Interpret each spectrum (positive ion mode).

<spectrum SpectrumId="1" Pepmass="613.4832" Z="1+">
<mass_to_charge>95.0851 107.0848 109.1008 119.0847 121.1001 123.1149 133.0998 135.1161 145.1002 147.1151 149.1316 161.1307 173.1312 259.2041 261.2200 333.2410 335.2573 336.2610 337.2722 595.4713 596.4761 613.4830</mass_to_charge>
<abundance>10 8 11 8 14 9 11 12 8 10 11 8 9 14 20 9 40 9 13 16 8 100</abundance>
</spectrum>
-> C39H65O5+; most likely C39H64O5 as [M+H]+. No structure assigned. tR 10.1 min.
Peak formulas, by exact mass: m/z 613.4830 C39H65O5+ (precursor); m/z 595.4713 C39H63O4+ (loss of H2O); m/z 337.2722 C21H37O3+; m/z 335.2573 C21H35O3+; m/z 333.2410 C21H33O3+; m/z 261.2200 C18H29O+; m/z 259.2041 C18H27O+; m/z 173.1312 C13H17+; m/z 161.1307 C12H17+; m/z 149.1316 C11H17+; m/z 147.1151 C11H15+; m/z 145.1002 C11H13+; m/z 135.1161 C10H15+; m/z 133.0998 C10H13+; m/z 123.1149 C9H15+; m/z 121.1001 C9H13+; m/z 119.0847 C9H11+; m/z 109.1008 C8H13+; m/z 107.0848 C8H11+; m/z 95.0851 C7H11+

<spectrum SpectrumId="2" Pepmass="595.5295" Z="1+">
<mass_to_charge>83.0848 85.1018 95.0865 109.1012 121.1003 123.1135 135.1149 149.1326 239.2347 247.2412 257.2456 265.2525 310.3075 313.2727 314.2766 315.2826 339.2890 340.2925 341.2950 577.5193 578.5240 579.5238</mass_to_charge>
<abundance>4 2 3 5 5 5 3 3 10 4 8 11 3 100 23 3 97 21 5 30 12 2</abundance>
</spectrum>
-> Tentative composition C37H71O5+. tR 11.0 min.
Peak formulas, by exact mass: m/z 577.5193 C37H69O4+ (loss of H2O); m/z 339.2890 C21H39O3+; m/z 313.2727 C19H37O3+; m/z 265.2525 C18H33O+; m/z 257.2456 C16H33O2+; m/z 247.2412 C18H31+; m/z 239.2347 C16H31O+; m/z 121.1003 C9H13+; m/z 109.1012 C8H13+

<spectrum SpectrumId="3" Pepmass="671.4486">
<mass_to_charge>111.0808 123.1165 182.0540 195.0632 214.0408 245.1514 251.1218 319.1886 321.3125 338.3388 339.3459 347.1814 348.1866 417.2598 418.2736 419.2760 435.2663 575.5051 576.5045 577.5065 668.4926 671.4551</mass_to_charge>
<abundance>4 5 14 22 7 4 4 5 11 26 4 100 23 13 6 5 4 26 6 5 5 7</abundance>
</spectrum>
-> Not annotated. tR 9.7 min.

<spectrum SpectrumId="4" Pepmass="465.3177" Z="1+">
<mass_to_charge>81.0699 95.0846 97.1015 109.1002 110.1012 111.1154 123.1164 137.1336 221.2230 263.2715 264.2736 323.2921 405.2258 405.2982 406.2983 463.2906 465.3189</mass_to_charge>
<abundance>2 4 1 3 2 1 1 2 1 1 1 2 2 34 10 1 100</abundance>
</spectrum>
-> C25H46NaO6+; most likely C25H46O6 as [M+Na]+. No structure assigned. tR 9.8 min.
Peak formulas, by exact mass: m/z 465.3189 C25H46NaO6+ (precursor); m/z 123.1164 C9H15+; m/z 111.1154 C8H15+; m/z 109.1002 C8H13+; m/z 95.0846 C7H11+; m/z 81.0699 C6H9+

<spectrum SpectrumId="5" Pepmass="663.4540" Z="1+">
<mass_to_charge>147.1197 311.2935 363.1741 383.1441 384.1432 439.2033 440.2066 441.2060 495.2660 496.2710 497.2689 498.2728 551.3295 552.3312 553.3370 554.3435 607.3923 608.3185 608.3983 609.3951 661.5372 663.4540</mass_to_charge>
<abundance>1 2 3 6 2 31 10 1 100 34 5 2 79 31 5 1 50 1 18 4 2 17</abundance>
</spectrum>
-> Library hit: Tris(2,4-di-tert-butylphenyl)phosphate; C42H63O4P; [M+H]+; CC(C)(C)c1ccc(OP(=O)(Oc2ccc(C(C)(C)C)cc2C(C)(C)C)Oc2ccc(C(C)(C)C)cc2C(C)(C)C)c(C(C)(C)C)c1. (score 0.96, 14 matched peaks). tR 11.8 min.
Peak formulas, by exact mass: m/z 663.4540 C42H64O4P+ (precursor); m/z 495.2660 C30H40O4P+; m/z 439.2033 C26H32O4P+

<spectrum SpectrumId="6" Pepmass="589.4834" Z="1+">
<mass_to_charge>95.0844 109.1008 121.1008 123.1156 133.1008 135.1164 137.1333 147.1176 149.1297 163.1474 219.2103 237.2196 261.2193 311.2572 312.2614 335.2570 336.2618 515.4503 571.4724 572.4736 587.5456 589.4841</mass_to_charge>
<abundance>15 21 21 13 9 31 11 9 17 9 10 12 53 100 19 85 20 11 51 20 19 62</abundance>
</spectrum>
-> C37H65O5+; most likely C37H64O5 as [M+H]+. No structure assigned. Class: Glycerolipids. tR 9.8 min.
Peak formulas, by exact mass: m/z 589.4841 C37H65O5+ (precursor); m/z 571.4724 C37H63O4+ (loss of H2O); m/z 335.2570 C21H35O3+; m/z 311.2572 C19H35O3+; m/z 261.2193 C18H29O+; m/z 237.2196 C16H29O+; m/z 219.2103 C16H27+; m/z 163.1474 C12H19+; m/z 135.1164 C10H15+; m/z 133.1008 C10H13+; m/z 123.1156 C9H15+; m/z 121.1008 C9H13+; m/z 109.1008 C8H13+; m/z 95.0844 C7H11+

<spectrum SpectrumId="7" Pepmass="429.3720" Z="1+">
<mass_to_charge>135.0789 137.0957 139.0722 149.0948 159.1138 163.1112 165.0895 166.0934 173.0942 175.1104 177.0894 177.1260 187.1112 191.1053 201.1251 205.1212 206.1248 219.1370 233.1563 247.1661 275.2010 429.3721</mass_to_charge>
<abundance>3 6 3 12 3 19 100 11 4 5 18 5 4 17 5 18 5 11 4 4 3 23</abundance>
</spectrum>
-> The ion is C29H49O2+. tR 10.5 min.
Peak formulas, by exact mass: m/z 429.3721 C29H49O2+ (precursor); m/z 219.1370 C14H19O2+; m/z 205.1212 C13H17O2+; m/z 201.1251 C14H17O+; m/z 191.1053 C12H15O2+; m/z 177.1260 C12H17O+; m/z 177.0894 C11H13O2+; m/z 175.1104 C12H15O+; m/z 165.0895 C10H13O2+; m/z 163.1112 C11H15O+; m/z 149.0948 C10H13O+; m/z 137.0957 C9H13O+

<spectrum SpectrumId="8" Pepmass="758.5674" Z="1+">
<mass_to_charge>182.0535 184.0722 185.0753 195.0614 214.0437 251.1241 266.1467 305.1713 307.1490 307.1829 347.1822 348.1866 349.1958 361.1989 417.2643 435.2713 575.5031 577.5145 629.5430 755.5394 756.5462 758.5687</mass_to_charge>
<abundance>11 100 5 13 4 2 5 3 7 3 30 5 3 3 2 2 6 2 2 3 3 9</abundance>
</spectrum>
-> Lipid: PC 34:2 (C42H80NO8P, [M+H]+). tR 10.8 min.
Peak formulas, by exact mass: m/z 758.5687 C42H81NO8P+ (precursor); m/z 184.0722 C5H15NO4P+

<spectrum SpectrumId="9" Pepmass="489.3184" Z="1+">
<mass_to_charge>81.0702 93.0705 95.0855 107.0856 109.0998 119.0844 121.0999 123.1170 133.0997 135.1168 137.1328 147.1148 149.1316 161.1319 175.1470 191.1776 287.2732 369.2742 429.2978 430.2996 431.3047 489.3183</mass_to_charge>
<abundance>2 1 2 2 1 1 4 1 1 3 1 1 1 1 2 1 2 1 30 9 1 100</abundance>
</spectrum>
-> C27H46NaO6+; most likely C27H46O6 as [M+Na]+. No structure assigned. Another ion of the same compound would help confirm this. tR 9.5 min.
Peak formulas, by exact mass: m/z 489.3183 C27H46NaO6+ (precursor); m/z 287.2732 C21H35+; m/z 175.1470 C13H19+; m/z 147.1148 C11H15+; m/z 135.1168 C10H15+; m/z 133.0997 C10H13+; m/z 121.0999 C9H13+; m/z 109.0998 C8H13+; m/z 107.0856 C8H11+; m/z 95.0855 C7H11+; m/z 81.0702 C6H9+

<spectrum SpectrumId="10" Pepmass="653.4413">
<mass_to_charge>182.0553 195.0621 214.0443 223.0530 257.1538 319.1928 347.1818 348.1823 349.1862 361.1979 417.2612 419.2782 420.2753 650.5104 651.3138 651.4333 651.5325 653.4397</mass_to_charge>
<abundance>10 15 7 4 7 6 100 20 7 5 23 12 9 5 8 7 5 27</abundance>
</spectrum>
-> Unassigned. tR 9.9 min.

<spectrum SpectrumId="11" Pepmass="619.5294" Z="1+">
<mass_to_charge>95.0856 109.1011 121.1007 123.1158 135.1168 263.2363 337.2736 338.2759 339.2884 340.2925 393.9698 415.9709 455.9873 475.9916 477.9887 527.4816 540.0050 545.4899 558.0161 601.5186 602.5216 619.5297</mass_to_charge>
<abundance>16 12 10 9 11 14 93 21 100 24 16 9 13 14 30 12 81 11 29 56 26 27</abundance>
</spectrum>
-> C39H71O5+; most likely C39H70O5 as [M+H]+. No structure assigned. Class: Glycerolipids. tR 10.6 min.
Peak formulas, by exact mass: m/z 619.5297 C39H71O5+ (precursor); m/z 601.5186 C39H69O4+ (loss of H2O); m/z 545.4899 C36H65O3+ (loss of C3H6O2); m/z 527.4816 C36H63O2+ (loss of C3H8O3); m/z 339.2884 C21H39O3+; m/z 337.2736 C21H37O3+; m/z 263.2363 C18H31O+; m/z 135.1168 C10H15+; m/z 123.1158 C9H15+; m/z 121.1007 C9H13+; m/z 109.1011 C8H13+; m/z 95.0856 C7H11+

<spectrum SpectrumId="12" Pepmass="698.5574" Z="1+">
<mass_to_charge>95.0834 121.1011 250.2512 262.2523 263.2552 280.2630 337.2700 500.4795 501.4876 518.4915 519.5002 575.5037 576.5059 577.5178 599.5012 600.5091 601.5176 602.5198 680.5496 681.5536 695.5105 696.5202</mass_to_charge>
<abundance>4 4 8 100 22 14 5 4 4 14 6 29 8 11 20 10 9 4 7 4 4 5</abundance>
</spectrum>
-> C40H76NO8+; most likely C40H75NO8 as [M+H]+. No structure assigned. tR 10.2 min.
Peak formulas, by exact mass: m/z 601.5176 C39H69O4+ (loss of CH7NO4); m/z 599.5012 C39H67O4+ (loss of CH9NO4); m/z 577.5178 C37H69O4+; m/z 575.5037 C37H67O4+; m/z 518.4915 C34H64NO2+; m/z 337.2700 C21H37O3+; m/z 280.2630 C18H34NO+; m/z 262.2523 C18H32N+; m/z 250.2512 C17H32N+; m/z 121.1011 C9H13+

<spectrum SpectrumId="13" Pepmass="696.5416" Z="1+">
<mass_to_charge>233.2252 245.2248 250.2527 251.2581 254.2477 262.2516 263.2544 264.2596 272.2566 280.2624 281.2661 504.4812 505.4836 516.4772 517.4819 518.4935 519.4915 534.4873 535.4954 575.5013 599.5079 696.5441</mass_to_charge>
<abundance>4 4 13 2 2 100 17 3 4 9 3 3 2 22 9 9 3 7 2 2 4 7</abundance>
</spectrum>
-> C40H74NO8+; most likely C40H73NO8 as [M+H]+. No structure assigned. tR 9.9 min.
Peak formulas, by exact mass: m/z 696.5441 C40H74NO8+ (precursor); m/z 534.4873 C34H64NO3+; m/z 518.4935 C34H64NO2+; m/z 516.4772 C34H62NO2+; m/z 280.2624 C18H34NO+; m/z 272.2566 C16H34NO2+; m/z 262.2516 C18H32N+; m/z 250.2527 C17H32N+

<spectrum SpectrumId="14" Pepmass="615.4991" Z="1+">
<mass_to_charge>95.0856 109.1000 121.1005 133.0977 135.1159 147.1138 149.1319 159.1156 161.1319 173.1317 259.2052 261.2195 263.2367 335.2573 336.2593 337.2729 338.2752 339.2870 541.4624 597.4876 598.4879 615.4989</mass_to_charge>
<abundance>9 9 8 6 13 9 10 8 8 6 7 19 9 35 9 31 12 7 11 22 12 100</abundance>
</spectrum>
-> Tentative composition C39H67O5+. tR 9.9 min.
Peak formulas, by exact mass: m/z 615.4989 C39H67O5+ (precursor); m/z 598.4879 C39H66O4+•; m/z 597.4876 C39H65O4+ (loss of H2O); m/z 541.4624 C36H61O3+ (loss of C3H6O2); m/z 339.2870 C21H39O3+; m/z 337.2729 C21H37O3+; m/z 335.2573 C21H35O3+; m/z 263.2367 C18H31O+; m/z 261.2195 C18H29O+; m/z 259.2052 C18H27O+; m/z 173.1317 C13H17+; m/z 161.1319 C12H17+; m/z 159.1156 C12H15+; m/z 149.1319 C11H17+; m/z 135.1159 C10H15+; m/z 121.1005 C9H13+; m/z 109.1000 C8H13+; m/z 95.0856 C7H11+

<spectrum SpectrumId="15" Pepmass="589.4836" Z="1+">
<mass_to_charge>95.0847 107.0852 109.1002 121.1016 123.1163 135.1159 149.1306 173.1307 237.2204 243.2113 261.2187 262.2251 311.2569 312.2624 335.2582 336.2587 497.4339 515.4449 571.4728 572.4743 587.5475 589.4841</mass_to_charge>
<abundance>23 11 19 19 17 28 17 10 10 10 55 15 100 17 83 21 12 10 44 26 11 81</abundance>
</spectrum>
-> C37H65O5+; most likely C37H64O5 as [M+H]+. No structure assigned. tR 10.4 min.
Peak formulas, by exact mass: m/z 589.4841 C37H65O5+ (precursor); m/z 572.4743 C37H64O4+•; m/z 571.4728 C37H63O4+ (loss of H2O); m/z 515.4449 C34H59O3+ (loss of C3H6O2); m/z 497.4339 C34H57O2+ (loss of C3H8O3); m/z 335.2582 C21H35O3+; m/z 311.2569 C19H35O3+; m/z 261.2187 C18H29O+; m/z 237.2204 C16H29O+; m/z 173.1307 C13H17+; m/z 149.1306 C11H17+; m/z 135.1159 C10H15+; m/z 123.1163 C9H15+; m/z 121.1016 C9H13+; m/z 109.1002 C8H13+; m/z 107.0852 C8H11+; m/z 95.0847 C7H11+

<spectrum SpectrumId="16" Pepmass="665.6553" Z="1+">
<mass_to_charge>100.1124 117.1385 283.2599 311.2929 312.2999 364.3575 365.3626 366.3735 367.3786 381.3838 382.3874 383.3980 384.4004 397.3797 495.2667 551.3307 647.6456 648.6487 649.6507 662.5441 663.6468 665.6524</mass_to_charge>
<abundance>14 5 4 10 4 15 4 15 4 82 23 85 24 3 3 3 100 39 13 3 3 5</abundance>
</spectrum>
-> C42H85N2O3+; most likely C42H84N2O3 as [M+H]+. No structure assigned. tR 11.3 min.
Peak formulas, by exact mass: m/z 665.6524 C42H85N2O3+ (precursor); m/z 647.6456 C42H83N2O2+ (loss of H2O); m/z 383.3980 C24H51N2O+; m/z 381.3838 C24H49N2O+; m/z 366.3735 C24H48NO+; m/z 364.3575 C24H46NO+; m/z 311.2929 C20H39O2+; m/z 117.1385 C6H17N2+; m/z 100.1124 C6H14N+
Ranked candidates for C42H84N2O3 [M+H]+: CCCCCCCCCCCCCCCCCC(=O)NCCCCCCNC(=O)CCCCCCCCCCC(O)CCCCCC (in silico), p=0.19; other, p=0.81

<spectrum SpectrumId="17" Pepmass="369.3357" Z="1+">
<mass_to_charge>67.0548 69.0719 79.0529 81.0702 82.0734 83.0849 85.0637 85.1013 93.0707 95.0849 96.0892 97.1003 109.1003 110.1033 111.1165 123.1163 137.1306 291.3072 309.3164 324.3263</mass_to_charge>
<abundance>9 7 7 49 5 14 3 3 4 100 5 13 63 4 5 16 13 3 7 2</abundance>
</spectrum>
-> The ion is C23H45O3+. tR 9.5 min.
Peak formulas, by exact mass: m/z 137.1306 C10H17+; m/z 123.1163 C9H15+; m/z 111.1165 C8H15+; m/z 109.1003 C8H13+; m/z 97.1003 C7H13+; m/z 95.0849 C7H11+; m/z 83.0849 C6H11+; m/z 81.0702 C6H9+; m/z 79.0529 C6H7+; m/z 67.0548 C5H7+

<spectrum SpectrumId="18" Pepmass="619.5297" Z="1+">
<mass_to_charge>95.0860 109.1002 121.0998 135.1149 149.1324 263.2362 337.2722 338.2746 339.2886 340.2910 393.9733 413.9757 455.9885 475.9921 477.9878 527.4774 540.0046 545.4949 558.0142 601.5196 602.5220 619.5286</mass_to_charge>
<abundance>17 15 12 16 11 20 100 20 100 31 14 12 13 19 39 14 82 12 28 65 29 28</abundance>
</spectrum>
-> C39H71O5+; most likely C39H70O5 as [M+H]+. No structure assigned. tR 11.2 min.
Peak formulas, by exact mass: m/z 619.5286 C39H71O5+ (precursor); m/z 601.5196 C39H69O4+ (loss of H2O); m/z 527.4774 C36H63O2+ (loss of C3H8O3); m/z 339.2886 C21H39O3+; m/z 337.2722 C21H37O3+; m/z 263.2362 C18H31O+; m/z 149.1324 C11H17+; m/z 135.1149 C10H15+; m/z 121.0998 C9H13+; m/z 109.1002 C8H13+; m/z 95.0860 C7H11+

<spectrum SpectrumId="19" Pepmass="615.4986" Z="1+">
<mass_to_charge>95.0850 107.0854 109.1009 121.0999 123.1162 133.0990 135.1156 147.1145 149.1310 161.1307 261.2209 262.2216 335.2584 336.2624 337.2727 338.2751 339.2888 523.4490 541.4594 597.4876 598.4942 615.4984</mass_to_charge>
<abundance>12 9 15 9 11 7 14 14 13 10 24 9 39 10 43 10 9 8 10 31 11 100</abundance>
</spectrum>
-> Tentative composition C39H67O5+. tR 10.4 min.
Peak formulas, by exact mass: m/z 615.4984 C39H67O5+ (precursor); m/z 598.4942 C39H66O4+•; m/z 597.4876 C39H65O4+ (loss of H2O); m/z 541.4594 C36H61O3+ (loss of C3H6O2); m/z 523.4490 C36H59O2+ (loss of C3H8O3); m/z 339.2888 C21H39O3+; m/z 337.2727 C21H37O3+; m/z 335.2584 C21H35O3+; m/z 261.2209 C18H29O+; m/z 161.1307 C12H17+; m/z 149.1310 C11H17+; m/z 135.1156 C10H15+; m/z 123.1162 C9H15+; m/z 121.0999 C9H13+; m/z 109.1009 C8H13+; m/z 107.0854 C8H11+; m/z 95.0850 C7H11+

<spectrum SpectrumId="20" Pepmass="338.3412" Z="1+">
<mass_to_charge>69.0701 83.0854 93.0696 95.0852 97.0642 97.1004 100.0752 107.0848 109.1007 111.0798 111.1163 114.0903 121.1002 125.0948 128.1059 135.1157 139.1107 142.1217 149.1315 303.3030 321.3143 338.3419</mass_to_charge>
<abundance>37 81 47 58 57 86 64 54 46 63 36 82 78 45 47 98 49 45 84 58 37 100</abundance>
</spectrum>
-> The ion is C22H44NO+. Class: Fatty Acyls. tR 9.7 min.
Peak formulas, by exact mass: m/z 338.3419 C22H44NO+ (precursor); m/z 321.3143 C22H41O+ (loss of NH3); m/z 303.3030 C22H39+ (loss of H2O + NH3); m/z 149.1315 C11H17+; m/z 142.1217 C8H16NO+; m/z 139.1107 C9H15O+; m/z 135.1157 C10H15+; m/z 128.1059 C7H14NO+; m/z 125.0948 C8H13O+; m/z 121.1002 C9H13+; m/z 114.0903 C6H12NO+; m/z 111.1163 C8H15+; m/z 111.0798 C7H11O+; m/z 109.1007 C8H13+; m/z 107.0848 C8H11+; m/z 100.0752 C5H10NO+; m/z 97.1004 C7H13+; m/z 97.0642 C6H9O+; m/z 95.0852 C7H11+; m/z 93.0696 C7H9+; m/z 83.0854 C6H11+; m/z 69.0701 C5H9+

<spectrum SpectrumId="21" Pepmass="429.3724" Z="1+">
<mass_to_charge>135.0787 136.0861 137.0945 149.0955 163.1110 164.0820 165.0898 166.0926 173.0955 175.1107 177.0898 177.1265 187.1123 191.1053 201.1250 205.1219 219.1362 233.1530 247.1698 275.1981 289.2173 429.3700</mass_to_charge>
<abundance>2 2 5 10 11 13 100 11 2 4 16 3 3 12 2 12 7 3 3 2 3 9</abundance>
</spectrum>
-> C29H49O2+; most likely C29H48O2 as [M+H]+. No structure assigned. tR 11.1 min.
Peak formulas, by exact mass: m/z 429.3700 C29H49O2+ (precursor); m/z 219.1362 C14H19O2+; m/z 205.1219 C13H17O2+; m/z 191.1053 C12H15O2+; m/z 177.0898 C11H13O2+; m/z 165.0898 C10H13O2+; m/z 164.0820 C10H12O2+•; m/z 163.1110 C11H15O+; m/z 149.0955 C10H13O+; m/z 137.0945 C9H13O+
Ranked candidates for C29H48O2 [M+H]+: C=C(C)CCCC(C)CCCC(C)CCCC1(C)CCc2c(C)c(O)c(C)c(C)c2O1, p=0.30; C=C(C)C(CCC(C)CCCC(C)C)CCC1(C)CCc2c(C)c(O)c(C)c(C)c2O1, p=0.03; other, p=0.67

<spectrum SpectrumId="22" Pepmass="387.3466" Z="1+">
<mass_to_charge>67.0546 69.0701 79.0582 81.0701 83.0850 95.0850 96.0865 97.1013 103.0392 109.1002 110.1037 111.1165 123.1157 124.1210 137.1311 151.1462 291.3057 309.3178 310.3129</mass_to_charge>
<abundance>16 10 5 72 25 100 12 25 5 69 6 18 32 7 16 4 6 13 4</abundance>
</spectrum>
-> C23H47O4+; most likely C23H46O4 as [M+H]+. No structure assigned. tR 9.5 min.
Peak formulas, by exact mass: m/z 151.1462 C11H19+; m/z 137.1311 C10H17+; m/z 123.1157 C9H15+; m/z 111.1165 C8H15+; m/z 109.1002 C8H13+; m/z 103.0392 C4H7O3+; m/z 97.1013 C7H13+; m/z 95.0850 C7H11+; m/z 83.0850 C6H11+; m/z 81.0701 C6H9+; m/z 69.0701 C5H9+; m/z 67.0546 C5H7+
Ranked candidates for C23H46O4 [M+H]+: CCCCCCCCCCCCCCCCCC(O)CC(O)COC(C)=O (in silico), p=0.19; other, p=0.81

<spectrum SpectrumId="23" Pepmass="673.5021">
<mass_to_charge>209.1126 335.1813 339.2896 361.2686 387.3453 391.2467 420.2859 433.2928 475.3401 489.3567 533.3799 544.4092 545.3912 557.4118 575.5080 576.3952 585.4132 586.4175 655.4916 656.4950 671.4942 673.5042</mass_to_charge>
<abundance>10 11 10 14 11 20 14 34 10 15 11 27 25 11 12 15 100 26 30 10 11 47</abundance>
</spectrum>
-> No confident match or formula. tR 10.7 min.

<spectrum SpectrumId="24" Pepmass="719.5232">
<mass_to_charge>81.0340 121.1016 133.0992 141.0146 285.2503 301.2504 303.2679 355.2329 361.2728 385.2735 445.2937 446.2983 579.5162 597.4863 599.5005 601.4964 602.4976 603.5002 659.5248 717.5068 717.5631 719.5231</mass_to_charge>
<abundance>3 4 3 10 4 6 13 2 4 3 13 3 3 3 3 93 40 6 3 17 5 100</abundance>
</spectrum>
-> No annotation. tR 11.4 min.

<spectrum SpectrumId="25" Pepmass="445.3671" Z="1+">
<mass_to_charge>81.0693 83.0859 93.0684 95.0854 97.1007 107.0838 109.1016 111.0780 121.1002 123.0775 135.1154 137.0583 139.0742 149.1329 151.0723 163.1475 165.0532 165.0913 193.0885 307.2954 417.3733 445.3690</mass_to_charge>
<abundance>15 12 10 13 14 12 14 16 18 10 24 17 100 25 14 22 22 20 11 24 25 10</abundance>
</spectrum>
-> The ion is C29H49O3+. tR 10.2 min.
Peak formulas, by exact mass: m/z 445.3690 C29H49O3+ (precursor); m/z 417.3733 C28H49O2+ (loss of CO); m/z 165.0532 C9H9O3+; m/z 163.1475 C12H19+; m/z 139.0742 C8H11O2+; m/z 137.0583 C8H9O2+; m/z 135.1154 C10H15+; m/z 121.1002 C9H13+; m/z 109.1016 C8H13+; m/z 107.0838 C8H11+; m/z 97.1007 C7H13+; m/z 95.0854 C7H11+; m/z 93.0684 C7H9+; m/z 83.0859 C6H11+; m/z 81.0693 C6H9+
Ranked candidates for C29H48O3 [M+H]+: Cc1c(C)c2c(c(C=O)c1O)CCC(C)(CCCC(C)CCCC(C)CCCC(C)C)O2, p=0.08; CC(=CCC1=C(C)C(=O)C2(C)OC2(C)C1=O)CCCC(C)CCCC(C)CCCC(C)C, p=0.04; other, p=0.88

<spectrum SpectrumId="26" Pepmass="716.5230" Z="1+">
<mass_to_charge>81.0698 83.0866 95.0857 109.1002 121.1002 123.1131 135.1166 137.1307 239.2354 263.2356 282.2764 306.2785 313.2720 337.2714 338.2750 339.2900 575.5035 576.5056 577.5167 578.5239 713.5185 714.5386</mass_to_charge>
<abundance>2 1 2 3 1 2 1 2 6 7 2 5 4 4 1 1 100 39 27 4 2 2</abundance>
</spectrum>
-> PE 34:2, C39H74NO8P, [M+H]+; phosphatidylethanolamine by its class-specific fragments. tR 9.7 min.
Peak formulas, by exact mass: m/z 577.5167 C37H69O4+; m/z 575.5035 C37H67O4+; m/z 306.2785 C20H36NO+; m/z 263.2356 C18H31O+; m/z 239.2354 C16H31O+

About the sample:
Source given for the study: food metagenome
Mass spectrometer: maXis
Preparation in this study: Standard ethanol extraction of food; C18 reversed-phase UHPLC, Bruker maXis Impact QTOF, positive polarity LC-MS/MS.
Extract: ethanol
Method: C18 UHPLC, positive mode, maXis Impact
Material: Avocado_raw
Title: GFOP - Food - plate26 fruit/veg mixed
